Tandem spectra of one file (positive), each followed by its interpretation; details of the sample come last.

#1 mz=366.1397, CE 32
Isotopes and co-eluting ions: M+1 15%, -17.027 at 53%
96.0444 43 C5H6NO+
98.0602 31
126.0552 144 C6H8NO2+
138.0551 999 C7H8NO2+
144.0656 54 C6H10NO3+
168.0657 379 C8H10NO3+ (C6H14O7 lost)
186.0764 99 C8H12NO4+ (C6H12O6 lost)
204.0868 150 C8H14NO5+ (C6H10O5 lost)
366.1392 93 precursor
What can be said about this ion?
Ion formula C14H24NO10+; adduct and structure open. Class: Organooxygen compounds. Elutes at 0.8 min.

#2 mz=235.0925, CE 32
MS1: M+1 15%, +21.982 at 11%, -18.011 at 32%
56.0499 162 C3H6N+ (C5H9NO6 lost)
60.0448 330 C2H6NO+ (C6H9NO5 lost)
84.0446 259 C4H6NO+ (C4H9NO5 lost)
88.0395 79 C3H6NO2+ (C5H9NO4 lost)
102.0551 999 C4H8NO2+ (C4H7NO4 lost)
106.0500 455 C3H8NO3+ (C5H7NO3 lost)
110.0717 140
116.9645 79
126.0549 67 C6H8NO2+ (C2H7NO4 lost)
130.0500 271 C5H8NO3+ (C3H7NO3 lost)
132.0659 305 C5H10NO3+ (C3H5NO3 lost)
148.0606 421 C5H10NO4+ (C3H5NO2 lost)
160.0607 423 C6H10NO4+ (C2H5NO2 lost)
171.0753 73
172.0617 78
189.0869 322 C7H13N2O4+ (CH2O2 lost)
217.0818 434 C8H13N2O5+ (H2O lost)
235.0926 491 precursor
What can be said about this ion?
Ion C8H15N2O6+, likely [M+H]+ of C8H14N2O6; structure open. Elutes at 0.8 min.

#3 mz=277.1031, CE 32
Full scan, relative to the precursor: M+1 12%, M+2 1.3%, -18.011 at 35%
84.0445 999 C4H6NO+ (C6H11NO6 lost)
84.0808 32
102.0551 259 C4H8NO2+ (C6H9NO5 lost)
110.0719 48
130.0500 631 C5H8NO3+ (C5H9NO4 lost)
148.0606 494 C5H10NO4+ (C5H7NO3 lost)
156.9818 72
167.0831 46
174.9911 44
195.0779 96
213.0872 131 C9H13N2O4+ (CH2O2 + H2O lost)
223.0723 32
230.9818 43
241.0818 642 C10H13N2O5+ (2 H2O lost)
259.0927 670 C10H15N2O6+ (H2O lost)
277.1036 68 precursor
Identity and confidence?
Ion C10H17N2O7+, likely [M+H]+ of C10H16N2O7; structure open. Class: Carboxylic acids and derivatives. Elutes at 0.8 min.
Ranked candidates for C10H16N2O7 [M+H]+: Glu-glu, NC(CCC(=O)O)C(=O)NC(CCC(=O)O)C(=O)O: 19%; .gamma.-Glutamyl-L-glutamic Acid, NC(CCC(=O)NC(CCC(=O)O)C(=O)O)C(=O)O: 4%; something else: 77%

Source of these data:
Instrument: Thermo Q Exactive HF-X Orbitrap
Run type: pooled QC
Run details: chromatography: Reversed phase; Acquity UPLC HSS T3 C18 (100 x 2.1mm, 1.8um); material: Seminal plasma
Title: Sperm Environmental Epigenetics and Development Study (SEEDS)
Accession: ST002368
